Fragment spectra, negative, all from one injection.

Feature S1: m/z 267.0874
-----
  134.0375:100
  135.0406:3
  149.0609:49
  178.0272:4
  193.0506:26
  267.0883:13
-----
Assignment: Ion formula C13H15O6-; adduct and structure open. Class: Cinnamic acids and derivatives. Confidence 1.00. Energy setting: 27.5.
Peaks:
  134.0375 C8H6O2-•
  149.0609 C9H9O2-
  193.0506 C10H9O4- (C3H6O2 lost)
  267.0883 C13H15O6- precursor

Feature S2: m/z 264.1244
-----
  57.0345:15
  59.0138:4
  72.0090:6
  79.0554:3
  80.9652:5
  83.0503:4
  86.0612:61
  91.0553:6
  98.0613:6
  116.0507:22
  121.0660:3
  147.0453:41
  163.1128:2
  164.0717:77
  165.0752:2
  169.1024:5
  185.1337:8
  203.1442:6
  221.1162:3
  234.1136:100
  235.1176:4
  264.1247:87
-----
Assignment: C14H18NO4-; most likely C14H19NO4 as [M-H]-. No structure assigned. Confidence 0.80. Energy setting: 27.5.
Peaks:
  57.0345 C3H5O-
  59.0138 C2H3O2-
  72.0090 C2H2NO2-
  83.0503 C5H7O-
  86.0612 C4H8NO-
  91.0553 C7H7-
  98.0613 C5H8NO-
  116.0507 C8H6N-
  147.0453 C9H7O2-
  164.0717 C9H10NO2-
  169.1024 C13H13- (CH5NO4 lost)
  234.1136 C13H16NO3- (CH2O lost)
  264.1247 C14H18NO4- precursor

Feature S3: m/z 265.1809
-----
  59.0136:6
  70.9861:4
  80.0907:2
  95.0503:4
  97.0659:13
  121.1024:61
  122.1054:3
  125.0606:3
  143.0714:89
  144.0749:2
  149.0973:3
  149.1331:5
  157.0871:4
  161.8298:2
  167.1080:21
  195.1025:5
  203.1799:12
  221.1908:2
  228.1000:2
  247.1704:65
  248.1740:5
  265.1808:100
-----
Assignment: Ion formula C16H25O3-; adduct and structure open. Class: Fatty Acyls. Confidence 1.00. Energy setting: 27.5.
Peaks:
  59.0136 C2H3O2-
  95.0503 C6H7O-
  97.0659 C6H9O-
  121.1024 C9H13-
  143.0714 C7H11O3-
  149.1331 C11H17-
  157.0871 C8H13O3-
  167.1080 C10H15O2- (C6H10O lost)
  195.1025 C11H15O3- (C5H10 lost)
  247.1704 C16H23O2- (H2O lost)
  265.1808 C16H25O3- precursor

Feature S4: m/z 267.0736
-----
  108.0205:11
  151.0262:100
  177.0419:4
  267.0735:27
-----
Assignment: C10H11N4O5-; most likely C10H12N4O5 as [M-H]-. No structure assigned. Class: Purine nucleosides. Confidence 1.00. Energy setting: 27.5.
Peaks:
  108.0205 C4H2N3O-
  151.0262 C5H3N4O2-
  267.0735 C10H11N4O5- precursor
Ranked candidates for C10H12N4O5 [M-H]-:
  O=c1[nH]c(=O)c2ncn(C3CC(O)C(CO)O3)c2[nH]1 14%
  xanthosine, O=c1nc(O)c2c(ncn2C2CC(O)C(CO)O2)[nH]1 11%
  O=c1[nH]c2ncn(C3CC(O)C(CO)O3)c(=O)c2[nH]1 4%
  something else 71%

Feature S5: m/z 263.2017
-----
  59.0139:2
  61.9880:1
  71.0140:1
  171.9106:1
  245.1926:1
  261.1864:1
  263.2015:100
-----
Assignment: Ion formula C17H27O2-; adduct and structure open. Confidence 1.00. Energy setting: 27.5.
Peaks:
  59.0139 C2H3O2-
  71.0140 C3H3O2-
  245.1926 C17H25O- (H2O lost)
  263.2015 C17H27O2- precursor

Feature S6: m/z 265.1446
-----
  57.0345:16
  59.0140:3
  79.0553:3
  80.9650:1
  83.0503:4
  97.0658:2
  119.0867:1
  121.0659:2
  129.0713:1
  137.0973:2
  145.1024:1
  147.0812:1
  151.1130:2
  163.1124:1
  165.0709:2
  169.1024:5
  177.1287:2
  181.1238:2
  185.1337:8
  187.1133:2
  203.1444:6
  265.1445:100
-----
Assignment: C15H21O4-; most likely C15H22O4 as [M-H]-. No structure assigned. Confidence 0.98. Energy setting: 27.5.
Peaks:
  57.0345 C3H5O-
  59.0140 C2H3O2-
  79.0553 C6H7-
  83.0503 C5H7O-
  97.0658 C6H9O-
  119.0867 C9H11-
  121.0659 C8H9O-
  129.0713 C10H9-
  137.0973 C9H13O-
  145.1024 C11H13-
  147.0812 C10H11O-
  151.1130 C10H15O-
  163.1124 C11H15O-
  165.0709 C13H9-
  169.1024 C13H13- (C2H8O4 lost)
  177.1287 C12H17O- (C3H4O3 lost)
  181.1238 C11H17O2- (C4H4O2 lost)
  185.1337 C14H17- (CH4O4 lost)
  187.1133 C13H15O- (C2H6O3 lost)
  203.1444 C14H19O- (CH2O3 lost)
  265.1445 C15H21O4- precursor

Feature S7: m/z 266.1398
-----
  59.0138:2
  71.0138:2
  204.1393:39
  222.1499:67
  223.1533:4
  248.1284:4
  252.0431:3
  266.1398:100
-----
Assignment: C14H20NO4-; most likely C14H21NO4 as [M-H]-. No structure assigned. Class: Carboxylic acids and derivatives. Confidence 0.99. Energy setting: 27.5.
Peaks:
  204.1393 C13H18NO- (CH2O3 lost)
  222.1499 C13H20NO2- (CO2 lost)
  266.1398 C14H20NO4- precursor

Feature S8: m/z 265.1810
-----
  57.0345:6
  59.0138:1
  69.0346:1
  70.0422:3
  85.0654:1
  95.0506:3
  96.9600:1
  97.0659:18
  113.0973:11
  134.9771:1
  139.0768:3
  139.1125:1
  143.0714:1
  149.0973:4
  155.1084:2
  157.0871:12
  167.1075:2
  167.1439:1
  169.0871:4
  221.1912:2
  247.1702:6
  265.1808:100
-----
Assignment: Ion formula C16H25O3-; adduct and structure open. Class: Fatty Acyls. Confidence 1.00. Energy setting: 27.5.
Peaks:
  57.0345 C3H5O-
  59.0138 C2H3O2-
  69.0346 C4H5O-
  95.0506 C6H7O-
  97.0659 C6H9O-
  113.0973 C7H13O-
  139.0768 C8H11O2-
  139.1125 C9H15O-
  143.0714 C7H11O3-
  149.0973 C10H13O-
  155.1084 C9H15O2-
  157.0871 C8H13O3-
  167.1075 C10H15O2- (C6H10O lost)
  169.0871 C9H13O3- (C7H12 lost)
  221.1912 C15H25O- (CO2 lost)
  247.1702 C16H23O2- (H2O lost)
  265.1808 C16H25O3- precursor

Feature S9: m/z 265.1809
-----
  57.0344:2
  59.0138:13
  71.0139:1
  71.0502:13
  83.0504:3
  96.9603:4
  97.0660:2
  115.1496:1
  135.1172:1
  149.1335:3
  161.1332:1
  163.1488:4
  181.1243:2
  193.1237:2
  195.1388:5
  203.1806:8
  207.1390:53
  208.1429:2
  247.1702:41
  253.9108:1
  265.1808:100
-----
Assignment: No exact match. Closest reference: FA 20:4;O ([M-H]- 319.2279), shifted by -54.0470 (-C4H6). (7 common, 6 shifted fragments) Likely C16H26O3, observed as [M-H]-. The formula is firmer than the structure. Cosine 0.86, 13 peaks. Energy setting: 27.5.
Peaks:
  57.0344 C3H5O-
  59.0138 C2H3O2-
  71.0139 C3H3O2-
  71.0502 C4H7O-
  83.0504 C5H7O-
  97.0660 C6H9O-
  149.1335 C11H17-
  163.1488 C12H19-
  193.1237 C12H17O2- (C4H8O lost)
  203.1806 C15H23- (CH2O3 lost)
  207.1390 C13H19O2- (C3H6O lost)
  247.1702 C16H23O2- (H2O lost)
  265.1808 C16H25O3- precursor

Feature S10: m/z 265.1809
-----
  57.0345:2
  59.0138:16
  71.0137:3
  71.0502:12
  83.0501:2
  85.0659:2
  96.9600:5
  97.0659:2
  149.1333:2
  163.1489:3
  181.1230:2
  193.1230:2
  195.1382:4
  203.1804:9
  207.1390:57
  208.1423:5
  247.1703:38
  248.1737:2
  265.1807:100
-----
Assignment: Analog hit: FA 20:4;O | [M-H]- | delta -54.0470 | -C4H6. 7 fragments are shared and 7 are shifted. Formula C16H26O3, [M-H]-. Treat the relationship as a lead only. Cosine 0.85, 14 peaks. Energy setting: 27.5.
Peaks:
  57.0345 C3H5O-
  59.0138 C2H3O2-
  71.0137 C3H3O2-
  71.0502 C4H7O-
  83.0501 C5H7O-
  97.0659 C6H9O-
  149.1333 C11H17-
  163.1489 C12H19-
  193.1230 C12H17O2- (C4H8O lost)
  203.1804 C15H23- (CH2O3 lost)
  207.1390 C13H19O2- (C3H6O lost)
  247.1703 C16H23O2- (H2O lost)
  265.1807 C16H25O3- precursor

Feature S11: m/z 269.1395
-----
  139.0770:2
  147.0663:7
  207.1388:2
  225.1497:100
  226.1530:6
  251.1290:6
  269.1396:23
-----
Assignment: C14H21O5-; most likely C14H22O5 as [M-H]-. No structure assigned. Confidence 0.97. Energy setting: 27.5.
Peaks:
  147.0663 C6H11O4-
  225.1497 C13H21O3- (CO2 lost)
  251.1290 C14H19O4- (H2O lost)
  269.1396 C14H21O5- precursor
Ranked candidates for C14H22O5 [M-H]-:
  O=C(O)C(O)C(C(=O)O)C12CCCCC1CCCC2 7%
  something else 93%

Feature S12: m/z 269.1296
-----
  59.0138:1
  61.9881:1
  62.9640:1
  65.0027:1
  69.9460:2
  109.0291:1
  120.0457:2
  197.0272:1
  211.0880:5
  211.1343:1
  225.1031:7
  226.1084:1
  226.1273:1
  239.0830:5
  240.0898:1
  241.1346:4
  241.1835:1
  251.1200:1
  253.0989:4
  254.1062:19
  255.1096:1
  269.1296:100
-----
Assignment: C16H17N2O2-; most likely C16H18N2O2 as [M-H]-. No structure assigned. Confidence 0.96. Energy setting: 27.5.
Peaks:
  59.0138 C2H3O2-
  120.0457 C7H6NO-
  211.0880 C13H11N2O- (C3H6O lost)
  225.1031 C14H13N2O- (C2H4O lost)
  239.0830 C14H11N2O2- (C2H6 lost)
  241.1346 C15H17N2O- (CO lost)
  251.1200 C16H15N2O- (H2O lost)
  253.0989 C15H13N2O2- (CH4 lost)
  254.1062 C15H14N2O2-•
  269.1296 C16H17N2O2- precursor

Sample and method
Species named by the depositors: Raphanus sativus
Mass spectrometer: Q Exactive
Project: Reference metabolome of Raphanus sativus, several tissues, redundant spectra removed
